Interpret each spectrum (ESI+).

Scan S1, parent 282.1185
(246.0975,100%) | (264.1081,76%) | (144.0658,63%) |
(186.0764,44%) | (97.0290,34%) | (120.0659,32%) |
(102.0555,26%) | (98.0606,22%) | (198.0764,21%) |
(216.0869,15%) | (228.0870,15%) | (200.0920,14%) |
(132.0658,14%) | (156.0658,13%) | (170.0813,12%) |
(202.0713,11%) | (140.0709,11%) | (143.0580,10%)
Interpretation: Ion C10H20NO8+, likely [M+H]+ of C10H19NO8; structure open. (p = 1.00). Eluted at 37 s.
Ranked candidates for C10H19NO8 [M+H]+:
CC(O)C(NCC1(O)OCC(O)C(O)C1O)C(=O)O, p=9%
CC(O)C(NCC(=O)C(O)C(O)C(O)CO)C(=O)O, p=6%
CC(O)C(NC(C=O)C(O)C(O)C(O)CO)C(=O)O (in silico), p=6%
N-(1-Deoxy-1-fructosyl)threonine, CC(O)C(NCC1(O)OC(CO)C(O)C1O)C(=O)O, p=4%
other, p=75%
Fragment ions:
97.0290 C5H5O2+ loss of C5H15NO6
98.0606 C5H8NO+ loss of C5H12O7
102.0555 C4H8NO2+ loss of C6H12O6
120.0659 C4H10NO3+ loss of C6H10O5
132.0658 C5H10NO3+ loss of C5H10O5
140.0709 C7H10NO2+ loss of C3H10O6
144.0658 C6H10NO3+ loss of C4H10O5
156.0658 C7H10NO3+ loss of C3H10O5
170.0813 C8H12NO3+ loss of C2H8O5
186.0764 C8H12NO4+ loss of C2H8O4
198.0764 C9H12NO4+ loss of CH8O4
200.0920 C9H14NO4+ loss of CH6O4
202.0713 C8H12NO5+ loss of C2H8O3
216.0869 C9H14NO5+ loss of CH6O3
228.0870 C10H14NO5+ loss of 3 H2O
246.0975 C10H16NO6+ loss of 2 H2O
264.1081 C10H18NO7+ loss of H2O

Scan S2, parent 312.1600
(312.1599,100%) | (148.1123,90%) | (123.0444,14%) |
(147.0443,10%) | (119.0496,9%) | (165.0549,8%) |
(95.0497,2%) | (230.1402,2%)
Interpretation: Ion formula C19H22NO3+; adduct and structure open. (p = 0.98). Eluted at 192 s.
Fragment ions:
119.0496 C8H7O+ loss of C11H15NO2
123.0444 C7H7O2+ loss of C12H15NO
147.0443 C9H7O2+ loss of C10H15NO
148.1123 C10H14N+ loss of C9H8O3
165.0549 C9H9O3+ loss of C10H13N
312.1599 C19H22NO3+ precursor

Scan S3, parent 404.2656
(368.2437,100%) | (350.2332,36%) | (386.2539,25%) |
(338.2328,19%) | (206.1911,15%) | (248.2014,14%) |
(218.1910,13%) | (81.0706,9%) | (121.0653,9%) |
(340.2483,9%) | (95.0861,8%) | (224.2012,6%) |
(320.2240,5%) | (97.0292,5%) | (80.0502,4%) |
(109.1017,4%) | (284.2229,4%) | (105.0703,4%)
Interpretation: Ion C20H38NO7+, likely [M+H]+ of C20H37NO7; structure open. (p = 0.90). Eluted at 232 s.
Fragment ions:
80.0502 C5H6N+
81.0706 C6H9+
95.0861 C7H11+
97.0292 C5H5O2+
109.1017 C8H13+
121.0653 C8H9O+
206.1911 C14H24N+ loss of C6H14O7
218.1910 C15H24N+ loss of C5H14O7
224.2012 C14H26NO+ loss of C6H12O6
284.2229 C16H30NO3+ loss of C4H8O4
320.2240 C19H30NO3+ loss of CH8O4
338.2328 C19H32NO4+ loss of CH6O3
340.2483 C19H34NO4+ loss of CH2O2 + H2O
350.2332 C20H32NO4+ loss of 3 H2O
368.2437 C20H34NO5+ loss of 2 H2O
386.2539 C20H36NO6+ loss of H2O

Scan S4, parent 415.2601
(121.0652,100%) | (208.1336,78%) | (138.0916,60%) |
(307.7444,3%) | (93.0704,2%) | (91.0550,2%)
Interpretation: Ion formula C24H35N2O4+; adduct and structure open. Class: Phenols. (p = 1.00). Eluted at 216 s.
Fragment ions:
121.0652 C8H9O+
138.0916 C8H12NO+
208.1336 C12H18NO2+

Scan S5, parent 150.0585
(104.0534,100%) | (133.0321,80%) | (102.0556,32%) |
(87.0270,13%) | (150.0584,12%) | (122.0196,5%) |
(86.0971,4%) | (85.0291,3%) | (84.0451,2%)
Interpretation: Ion formula C5H12NO2S+; adduct and structure open. Class: Carboxylic acids and derivatives. (p = 1.00). Eluted at 48 s.
Fragment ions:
86.0971 C5H12N+ loss of O2S
87.0270 C4H7S+ loss of CH5NO2
102.0556 C4H8NO2+ loss of CH4S
104.0534 C4H10NS+ loss of CH2O2
133.0321 C5H9O2S+ loss of NH3
150.0584 C5H12NO2S+ precursor

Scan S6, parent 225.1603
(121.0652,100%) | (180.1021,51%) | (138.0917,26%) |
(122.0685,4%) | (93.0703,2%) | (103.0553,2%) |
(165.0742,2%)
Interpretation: Ion formula C12H21N2O2+; adduct and structure open. Class: Phenols. (p = 1.00). Eluted at 174 s.
Ranked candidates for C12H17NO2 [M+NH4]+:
C4 0 N-Acyl Tyramine, CCCC(=O)NCCc1ccc(O)cc1, p=27%
other, p=73%
Fragment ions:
121.0652 C8H9O+ loss of C4H12N2O
138.0917 C8H12NO+ loss of C4H9NO
180.1021 C10H14NO2+ loss of C2H7N

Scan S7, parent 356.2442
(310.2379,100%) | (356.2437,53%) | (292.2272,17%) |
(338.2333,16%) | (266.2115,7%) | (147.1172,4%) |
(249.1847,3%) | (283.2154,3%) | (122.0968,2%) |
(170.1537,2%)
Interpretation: Tentative composition C19H34NO5+. (p = 0.51). Eluted at 226 s.
Fragment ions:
266.2115 C16H28NO2+ loss of C3H6O3
292.2272 C18H30NO2+ loss of CH2O2 + H2O
310.2379 C18H32NO3+ loss of CH2O2
338.2333 C19H32NO4+ loss of H2O
356.2437 C19H34NO5+ precursor

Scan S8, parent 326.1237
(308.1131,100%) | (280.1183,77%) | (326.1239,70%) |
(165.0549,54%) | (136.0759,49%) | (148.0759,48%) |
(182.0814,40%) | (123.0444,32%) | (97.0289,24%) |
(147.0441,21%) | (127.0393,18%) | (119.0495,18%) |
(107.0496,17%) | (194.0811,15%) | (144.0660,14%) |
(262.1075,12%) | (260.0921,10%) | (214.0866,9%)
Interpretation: Ion formula C15H20NO7+; adduct and structure open. Class: Carboxylic acids and derivatives. (p = 1.00). Eluted at 49 s.
Fragment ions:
97.0289 C5H5O2+
107.0496 C7H7O+
119.0495 C8H7O+
123.0444 C7H7O2+
127.0393 C6H7O3+ loss of C9H13NO4
136.0759 C8H10NO+ loss of C7H10O6
144.0660 C6H10NO3+ loss of C9H10O4
147.0441 C9H7O2+ loss of C6H13NO5
148.0759 C9H10NO+ loss of C6H10O6
165.0549 C9H9O3+ loss of C6H11NO4
182.0814 C9H12NO3+ loss of C6H8O4
194.0811 C10H12NO3+ loss of C5H8O4
214.0866 C13H12NO2+ loss of C2H8O5
260.0921 C14H14NO4+ loss of CH6O3
262.1075 C14H16NO4+ loss of CH2O2 + H2O
280.1183 C14H18NO5+ loss of CH2O2
308.1131 C15H18NO6+ loss of H2O
326.1239 C15H20NO7+ precursor

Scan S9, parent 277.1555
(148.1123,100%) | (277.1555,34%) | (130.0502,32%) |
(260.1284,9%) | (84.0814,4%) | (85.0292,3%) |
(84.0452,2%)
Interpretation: Ion C15H21N2O3+, likely [M+H]+ of C15H20N2O3; structure open. Class: Carboxylic acids and derivatives. (p = 0.87). Eluted at 144 s.
Ranked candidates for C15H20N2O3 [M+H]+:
NC(CCC(=O)Nc1cccc2c1CCCC2)C(=O)O (in silico), p=13%
NC(CCC(=O)Nc1ccc2c(c1)CCCC2)C(=O)O (in silico), p=4%
other, p=83%
Fragment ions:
84.0814 C5H10N+ loss of C10H11NO3
130.0502 C5H8NO3+ loss of C10H13N
148.1123 C10H14N+ loss of C5H7NO3
260.1284 C15H18NO3+ loss of NH3
277.1555 C15H21N2O3+ precursor

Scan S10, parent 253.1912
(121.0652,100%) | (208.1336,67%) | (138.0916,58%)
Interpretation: Ion formula C14H25N2O2+; adduct and structure open. Class: Phenols. (p = 1.00). Eluted at 215 s.
Fragment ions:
121.0652 C8H9O+ loss of C6H16N2O
138.0916 C8H12NO+ loss of C6H13NO
208.1336 C12H18NO2+ loss of C2H7N

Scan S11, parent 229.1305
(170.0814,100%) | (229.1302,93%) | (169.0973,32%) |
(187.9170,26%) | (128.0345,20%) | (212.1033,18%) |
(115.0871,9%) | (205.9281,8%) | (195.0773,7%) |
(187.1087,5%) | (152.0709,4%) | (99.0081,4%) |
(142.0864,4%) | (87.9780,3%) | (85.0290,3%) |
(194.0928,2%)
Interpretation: Ion C9H17N4O3+, likely [M+H]+ of C9H16N4O3; structure open. Class: Carboxylic acids and derivatives. (p = 0.90). Eluted at 51 s.
Fragment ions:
99.0081 C4H3O3+ loss of C5H14N4
115.0871 C5H11N2O+ loss of C4H6N2O2
128.0345 C5H6NO3+ loss of C4H11N3
152.0709 C8H10NO2+ loss of CH7N3O
169.0973 C8H13N2O2+ loss of CH4N2O
170.0814 C8H12NO3+ loss of CH5N3
187.1087 C8H15N2O3+ loss of CH2N2
212.1033 C9H14N3O3+ loss of NH3
229.1302 C9H17N4O3+ precursor

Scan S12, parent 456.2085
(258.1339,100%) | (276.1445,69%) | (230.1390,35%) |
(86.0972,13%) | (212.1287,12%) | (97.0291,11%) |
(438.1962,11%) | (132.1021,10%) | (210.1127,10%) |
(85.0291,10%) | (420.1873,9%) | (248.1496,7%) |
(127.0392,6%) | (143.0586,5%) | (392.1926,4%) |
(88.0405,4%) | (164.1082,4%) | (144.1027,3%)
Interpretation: Ion formula C18H34NO12+; adduct and structure open. (p = 1.00). Eluted at 50 s.
Fragment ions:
85.0291 C4H5O2+
86.0972 C5H12N+
97.0291 C5H5O2+
127.0392 C6H7O3+
132.1021 C6H14NO2+
210.1127 C11H16NO3+
212.1287 C11H18NO3+
230.1390 C11H20NO4+
248.1496 C11H22NO5+
258.1339 C12H20NO5+ loss of C6H14O7
276.1445 C12H22NO6+ loss of C6H12O6
392.1926 C17H30NO9+ loss of CH2O2 + H2O
420.1873 C18H30NO10+ loss of 2 H2O

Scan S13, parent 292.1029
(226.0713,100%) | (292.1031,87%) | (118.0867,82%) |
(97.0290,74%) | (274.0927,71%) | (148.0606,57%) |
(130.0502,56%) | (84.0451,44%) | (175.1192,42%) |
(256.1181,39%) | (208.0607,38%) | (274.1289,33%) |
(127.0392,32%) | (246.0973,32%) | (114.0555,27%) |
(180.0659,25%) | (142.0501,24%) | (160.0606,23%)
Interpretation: Ion formula C11H18NO8+; adduct and structure open. Class: Carboxylic acids and derivatives. (p = 1.00). Eluted at 37 s.
Fragment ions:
84.0451 C4H6NO+
97.0290 C5H5O2+ loss of C6H13NO6
114.0555 C5H8NO2+ loss of C6H10O6
118.0867 C5H12NO2+ loss of C6H6O6
127.0392 C6H7O3+ loss of C5H11NO5
130.0502 C5H8NO3+ loss of C6H10O5
142.0501 C6H8NO3+ loss of C5H10O5
148.0606 C5H10NO4+ loss of C6H8O4
160.0606 C6H10NO4+ loss of C5H8O4
180.0659 C9H10NO3+ loss of C2H8O5
208.0607 C10H10NO4+ loss of CH8O4
226.0713 C10H12NO5+ loss of CH6O3
246.0973 C10H16NO6+ loss of CH2O2
274.0927 C11H16NO7+ loss of H2O
292.1031 C11H18NO8+ precursor

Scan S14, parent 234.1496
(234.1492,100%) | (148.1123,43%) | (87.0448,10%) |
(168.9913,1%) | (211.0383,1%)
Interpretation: Tentative composition C14H20NO2+. (p = 0.73). Eluted at 158 s.
Fragment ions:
87.0448 C4H7O2+ loss of C10H13N
148.1123 C10H14N+ loss of C4H6O2
234.1492 C14H20NO2+ precursor

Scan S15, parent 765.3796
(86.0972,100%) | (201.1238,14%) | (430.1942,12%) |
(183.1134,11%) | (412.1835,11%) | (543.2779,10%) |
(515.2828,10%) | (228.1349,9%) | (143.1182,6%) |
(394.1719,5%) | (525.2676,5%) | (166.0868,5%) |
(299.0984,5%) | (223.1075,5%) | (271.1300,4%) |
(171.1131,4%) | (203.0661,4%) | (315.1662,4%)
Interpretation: Ion C34H53N8O12+, likely [M+H]+ of C34H52N8O12; structure open. (p = 0.95). Eluted at 200 s.
Fragment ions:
86.0972 C5H12N+
143.1182 C7H15N2O+
166.0868 C9H12NO2+
183.1134 C9H15N2O2+
201.1238 C9H17N2O3+
228.1349 C10H18N3O3+
271.1300 C12H19N2O5+
299.0984 C10H19O10+
394.1719 C16H28NO10+

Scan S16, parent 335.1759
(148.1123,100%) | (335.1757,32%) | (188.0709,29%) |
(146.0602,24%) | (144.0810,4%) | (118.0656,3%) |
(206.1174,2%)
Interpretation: Ion formula C21H23N2O2+; adduct and structure open. (p = 0.99). Eluted at 225 s.
Fragment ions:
144.0810 C10H10N+ loss of C11H13NO2
146.0602 C9H8NO+ loss of C12H15NO
148.1123 C10H14N+ loss of C11H9NO2
188.0709 C11H10NO2+ loss of C10H13N
335.1757 C21H23N2O2+ precursor

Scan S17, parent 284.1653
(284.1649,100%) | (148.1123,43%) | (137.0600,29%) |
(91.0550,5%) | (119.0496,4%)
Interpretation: Ion formula C18H22NO2+; adduct and structure open. (p = 1.00). Eluted at 177 s.
Fragment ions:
91.0550 C7H7+ loss of C11H15NO2
119.0496 C8H7O+ loss of C10H15NO
137.0600 C8H9O2+ loss of C10H13N
148.1123 C10H14N+ loss of C8H8O2
284.1649 C18H22NO2+ precursor

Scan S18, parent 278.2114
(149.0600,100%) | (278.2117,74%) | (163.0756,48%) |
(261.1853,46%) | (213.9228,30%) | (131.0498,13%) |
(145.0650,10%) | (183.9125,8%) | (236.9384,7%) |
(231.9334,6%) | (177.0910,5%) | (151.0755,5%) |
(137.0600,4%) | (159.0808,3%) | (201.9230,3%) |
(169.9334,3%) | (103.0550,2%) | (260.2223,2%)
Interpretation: Ion formula C17H28NO2+; adduct and structure open. (p = 0.99). Eluted at 224 s.
Fragment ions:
131.0498 C9H7O+ loss of C8H21NO
145.0650 C10H9O+ loss of C7H19NO
149.0600 C9H9O2+ loss of C8H19N
151.0755 C9H11O2+ loss of C8H17N
163.0756 C10H11O2+ loss of C7H17N
177.0910 C11H13O2+ loss of C6H15N
261.1853 C17H25O2+ loss of NH3
278.2117 C17H28NO2+ precursor

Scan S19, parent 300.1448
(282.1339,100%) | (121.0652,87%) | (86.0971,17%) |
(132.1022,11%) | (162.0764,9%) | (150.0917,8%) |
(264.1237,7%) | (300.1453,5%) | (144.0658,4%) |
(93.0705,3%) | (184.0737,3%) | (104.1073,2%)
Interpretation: Ion C14H22NO6+, likely [M+H]+ of C14H21NO6; structure open. (p = 0.98). Eluted at 48 s.
Ranked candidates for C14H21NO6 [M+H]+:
Oc1ccc(CCNCC2(O)OCC(O)C(O)C2O)cc1 (in silico), p=6%
OCC1OC(O)(CNCCc2ccc(O)cc2)C(O)C1O (in silico), p=5%
other, p=89%
Fragment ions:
86.0971 C5H12N+
121.0652 C8H9O+ loss of C6H13NO5
132.1022 C6H14NO2+ loss of C8H8O4
144.0658 C6H10NO3+ loss of C8H12O3
150.0917 C9H12NO+ loss of C5H10O5
162.0764 C6H12NO4+ loss of C8H10O2
264.1237 C14H18NO4+ loss of 2 H2O
282.1339 C14H20NO5+ loss of H2O
300.1453 C14H22NO6+ precursor

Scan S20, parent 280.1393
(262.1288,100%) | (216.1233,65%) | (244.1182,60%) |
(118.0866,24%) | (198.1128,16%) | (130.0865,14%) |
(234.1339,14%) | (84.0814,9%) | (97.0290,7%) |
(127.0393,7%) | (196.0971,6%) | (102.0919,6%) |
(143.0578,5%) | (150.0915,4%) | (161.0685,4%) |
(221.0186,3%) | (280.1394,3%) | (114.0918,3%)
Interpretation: Level 3: related to the [M+H]+ ion of a known compound, CC(C)CC(NC(C=O)C(O)C(O)C(O)CO)C(=O)O, with -CH2 (-14.0157 Da). Likely C11H21NO7, observed as [M+H]+. The scaffold is a hypothesis. Eluted at 40 s.
Fragment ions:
97.0290 C5H5O2+ loss of C6H17NO5
114.0918 C6H12NO+ loss of C5H10O6
118.0866 C5H12NO2+ loss of C6H10O5
127.0393 C6H7O3+ loss of C5H15NO4
150.0915 C9H12NO+ loss of C2H10O6
196.0971 C10H14NO3+ loss of CH8O4
198.1128 C10H16NO3+ loss of CH6O4
216.1233 C10H18NO4+ loss of CH2O2 + H2O
234.1339 C10H20NO5+ loss of CH2O2
244.1182 C11H18NO5+ loss of 2 H2O
262.1288 C11H20NO6+ loss of H2O
280.1394 C11H22NO7+ precursor

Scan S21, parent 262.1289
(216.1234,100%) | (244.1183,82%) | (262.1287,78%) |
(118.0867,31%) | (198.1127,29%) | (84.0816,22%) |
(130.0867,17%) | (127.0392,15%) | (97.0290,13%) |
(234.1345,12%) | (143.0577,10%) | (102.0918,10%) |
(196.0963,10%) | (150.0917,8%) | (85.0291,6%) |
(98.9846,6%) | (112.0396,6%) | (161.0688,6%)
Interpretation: Ion formula C11H20NO6+; adduct and structure open. Class: Carboxylic acids and derivatives. (p = 1.00). Eluted at 44 s.
Ranked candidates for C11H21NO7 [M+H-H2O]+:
N-(1-Deoxy-1-fructosyl)valine, CC(C)C(NCC1(O)OC(CO)C(O)C1O)C(=O)O, p=15%
CC(C)C(NCC(=O)C(O)C(O)C(O)CO)C(=O)O, p=10%
N-(1-deoxy-fructopyranos-1-yl)-valine betaine, CC(C)C(NCC1(O)OCC(O)C(O)C1O)C(=O)O, p=4%
other, p=71%
Fragment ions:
84.0816 C5H10N+ loss of C6H10O6
85.0291 C4H5O2+ loss of C7H15NO4
97.0290 C5H5O2+ loss of C6H15NO4
102.0918 C5H12NO+ loss of C6H8O5
112.0396 C5H6NO2+ loss of C6H14O4
118.0867 C5H12NO2+ loss of C6H8O4
127.0392 C6H7O3+ loss of C5H13NO3
130.0867 C6H12NO2+ loss of C5H8O4
150.0917 C9H12NO+ loss of C2H8O5
198.1127 C10H16NO3+ loss of CH2O2 + H2O
216.1234 C10H18NO4+ loss of CH2O2
234.1345 C10H20NO5+ loss of CO
244.1183 C11H18NO5+ loss of H2O
262.1287 C11H20NO6+ precursor

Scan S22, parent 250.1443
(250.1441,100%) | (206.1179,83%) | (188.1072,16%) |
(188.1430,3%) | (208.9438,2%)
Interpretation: Ion formula C14H20NO3+; adduct and structure open. (p = 0.99). Eluted at 168 s.
Fragment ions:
188.1072 C12H14NO+ loss of C2H6O2
206.1179 C12H16NO2+ loss of C2H4O
250.1441 C14H20NO3+ precursor

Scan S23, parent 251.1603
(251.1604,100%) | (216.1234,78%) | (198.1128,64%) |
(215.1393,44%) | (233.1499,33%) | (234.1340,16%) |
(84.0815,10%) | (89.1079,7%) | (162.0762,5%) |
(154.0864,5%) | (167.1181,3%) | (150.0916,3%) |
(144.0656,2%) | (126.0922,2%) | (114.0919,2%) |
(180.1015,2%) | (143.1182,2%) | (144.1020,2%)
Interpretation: Ion C10H23N2O5+, likely [M+H]+ of C10H22N2O5; structure open. (p = 0.95). Eluted at 32 s.
Ranked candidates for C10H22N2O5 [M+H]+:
NCCCCNCC(=O)C(O)C(O)C(O)CO (in silico), p=10%
NCCCCNCC1(O)OCC(O)C(O)C1O (in silico), p=6%
NCCCCNC(C=O)C(O)C(O)C(O)CO (in silico), p=4%
other, p=80%
Fragment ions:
84.0815 C5H10N+ loss of C5H13NO5
89.1079 C4H13N2+ loss of C6H10O5
154.0864 C8H12NO2+ loss of C2H11NO3
162.0762 C6H12NO4+ loss of C4H11NO
198.1128 C10H16NO3+ loss of 2 H2O + NH3
215.1393 C10H19N2O3+ loss of 2 H2O
216.1234 C10H18NO4+ loss of H2O + NH3
233.1499 C10H21N2O4+ loss of H2O
234.1340 C10H20NO5+ loss of NH3
251.1604 C10H23N2O5+ precursor

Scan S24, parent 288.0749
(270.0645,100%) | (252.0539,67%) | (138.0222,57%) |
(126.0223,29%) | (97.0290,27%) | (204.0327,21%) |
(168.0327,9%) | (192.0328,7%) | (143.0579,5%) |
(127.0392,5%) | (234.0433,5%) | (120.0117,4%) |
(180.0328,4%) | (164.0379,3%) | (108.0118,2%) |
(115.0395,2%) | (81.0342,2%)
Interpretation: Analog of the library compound (O=S(=O)(O)CCNCC(O)C(O)C(O)CO); mass difference +27.9949, +CO. That gives C8H17NO8S ([M+H]+). The scaffold is a hypothesis. Eluted at 37 s.
Fragment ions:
81.0342 C5H5O+
97.0290 C5H5O2+ loss of C3H13NO6S
108.0118 C2H6NO2S+ loss of C6H12O6
120.0117 C3H6NO2S+ loss of C5H12O6
126.0223 C2H8NO3S+ loss of C6H10O5
127.0392 C6H7O3+ loss of C2H11NO5S
138.0222 C3H8NO3S+ loss of C5H10O5
164.0379 C5H10NO3S+ loss of C3H8O5
168.0327 C4H10NO4S+ loss of C4H8O4
180.0328 C5H10NO4S+ loss of C3H8O4
192.0328 C6H10NO4S+ loss of C2H8O4
204.0327 C7H10NO4S+ loss of CH8O4
234.0433 C8H12NO5S+ loss of 3 H2O
252.0539 C8H14NO6S+ loss of 2 H2O
270.0645 C8H16NO7S+ loss of H2O

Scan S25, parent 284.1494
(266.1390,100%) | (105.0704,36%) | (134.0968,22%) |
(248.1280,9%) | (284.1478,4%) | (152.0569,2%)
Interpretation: Ion C14H22NO5+, likely [M+H]+ of C14H21NO5; structure open. (p = 0.98). Eluted at 65 s.
Ranked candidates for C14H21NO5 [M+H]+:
3,4,5,6-tetrahydroxy-2-(2-phenylethylamino)hexanal, O=CC(NCCc1ccccc1)C(O)C(O)C(O)CO, p=14%
OCC1OC(O)(CNCCc2ccccc2)C(O)C1O (in silico), p=5%
OC1COC(O)(CNCCc2ccccc2)C(O)C1O (in silico), p=5%
OCC1(O)OC(CNCCc2ccccc2)C(O)C1O, p=3%
other, p=73%
Fragment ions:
105.0704 C8H9+ loss of C6H13NO5
134.0968 C9H12N+ loss of C5H10O5
266.1390 C14H20NO4+ loss of H2O
284.1478 C14H22NO5+ precursor

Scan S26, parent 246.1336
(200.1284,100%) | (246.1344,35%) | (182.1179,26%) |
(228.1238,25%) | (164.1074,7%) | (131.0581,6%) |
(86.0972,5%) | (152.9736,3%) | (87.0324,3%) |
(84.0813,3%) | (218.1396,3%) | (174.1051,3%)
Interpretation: Ion C11H20NO5+, likely [M+H]+ of C11H19NO5; structure open. Class: Carboxylic acids and derivatives. (p = 0.93). Eluted at 52 s.
Fragment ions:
86.0972 C5H12N+ loss of C6H8O5
164.1074 C10H14NO+ loss of CH6O4
182.1179 C10H16NO2+ loss of CH2O2 + H2O
200.1284 C10H18NO3+ loss of CH2O2
228.1238 C11H18NO4+ loss of H2O
246.1344 C11H20NO5+ precursor

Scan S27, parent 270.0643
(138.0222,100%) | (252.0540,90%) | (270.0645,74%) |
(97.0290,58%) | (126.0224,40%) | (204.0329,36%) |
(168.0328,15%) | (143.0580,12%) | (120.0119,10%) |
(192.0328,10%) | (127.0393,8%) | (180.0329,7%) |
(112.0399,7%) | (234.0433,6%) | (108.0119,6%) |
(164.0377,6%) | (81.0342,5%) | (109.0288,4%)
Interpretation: Ion formula C8H16NO7S+; adduct and structure open. Class: Organic sulfonic acids and derivatives. (p = 1.00) Possibly an in-source product of S24. Eluted at 37 s.
Fragment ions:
81.0342 C5H5O+ loss of C3H11NO6S
97.0290 C5H5O2+ loss of C3H11NO5S
108.0119 C2H6NO2S+ loss of C6H10O5
112.0399 C5H6NO2+ loss of C3H10O5S
120.0119 C3H6NO2S+ loss of C5H10O5
126.0224 C2H8NO3S+ loss of C6H8O4
127.0393 C6H7O3+ loss of C2H9NO4S
138.0222 C3H8NO3S+ loss of C5H8O4
164.0377 C5H10NO3S+ loss of C3H6O4
168.0328 C4H10NO4S+ loss of C4H6O3
180.0329 C5H10NO4S+ loss of C3H6O3
192.0328 C6H10NO4S+ loss of C2H6O3
204.0329 C7H10NO4S+ loss of CH6O3
234.0433 C8H12NO5S+ loss of 2 H2O
252.0540 C8H14NO6S+ loss of H2O
270.0645 C8H16NO7S+ precursor

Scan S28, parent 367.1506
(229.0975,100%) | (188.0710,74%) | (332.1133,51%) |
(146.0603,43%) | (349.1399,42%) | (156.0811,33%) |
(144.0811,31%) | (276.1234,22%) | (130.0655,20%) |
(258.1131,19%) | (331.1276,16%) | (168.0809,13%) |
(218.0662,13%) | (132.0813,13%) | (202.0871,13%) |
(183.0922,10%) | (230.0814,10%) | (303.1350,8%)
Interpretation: Tentative: 1-beta-D-Glucopyranosyl-L-tryptophan (C17H22N2O7, [M+H]+), NC(Cc1cn(C2OC(CO)C(O)C(O)C2O)c2ccccc12)C(=O)O, or a close isomer. Compound class: Nucleosides, nucleotides, and analogues / Nucleoside and nucleotide analogues. Eluted at 122 s.
Fragment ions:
130.0655 C9H8N+
132.0813 C9H10N+
144.0811 C10H10N+
146.0603 C9H8NO+
156.0811 C11H10N+
168.0809 C12H10N+ loss of C5H13NO7
183.0922 C12H11N2+ loss of C5H12O7
188.0710 C11H10NO2+ loss of C6H13NO5
202.0871 C12H12NO2+ loss of C5H11NO5
218.0662 C8H12NO6+ loss of C9H11NO
229.0975 C13H13N2O2+ loss of C4H10O5
230.0814 C13H12NO3+ loss of C4H11NO4
258.1131 C15H16NO3+ loss of C2H7NO4
276.1234 C15H18NO4+ loss of C2H5NO3
303.1350 C16H19N2O4+ loss of CH2O2 + H2O
332.1133 C17H18NO6+ loss of H2O + NH3

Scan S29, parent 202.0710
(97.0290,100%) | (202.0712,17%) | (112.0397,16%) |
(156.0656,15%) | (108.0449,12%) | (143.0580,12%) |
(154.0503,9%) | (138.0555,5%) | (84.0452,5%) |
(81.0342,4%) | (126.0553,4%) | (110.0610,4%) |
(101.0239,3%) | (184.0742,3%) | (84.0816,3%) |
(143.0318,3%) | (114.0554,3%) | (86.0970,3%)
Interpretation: Ion formula C8H12NO5+; adduct and structure open. (p = 0.98). Eluted at 35 s.
Fragment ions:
81.0342 C5H5O+ loss of C3H7NO4
84.0452 C4H6NO+ loss of C4H6O4
97.0290 C5H5O2+ loss of C3H7NO3
108.0449 C6H6NO+ loss of C2H6O4
112.0397 C5H6NO2+ loss of C3H6O3
126.0553 C6H8NO2+ loss of C2H4O3
138.0555 C7H8NO2+ loss of CH2O2 + H2O
154.0503 C7H8NO3+ loss of CH4O2
156.0656 C7H10NO3+ loss of CH2O2
202.0712 C8H12NO5+ precursor

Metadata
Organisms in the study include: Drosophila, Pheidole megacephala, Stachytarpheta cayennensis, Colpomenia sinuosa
Acquired on: Q Exactive
Method: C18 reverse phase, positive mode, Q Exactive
Latitude and longitude as deposited: 21.63 N, 158.04 W
Extract: methanol-water (4:1)
Material: insect
Study: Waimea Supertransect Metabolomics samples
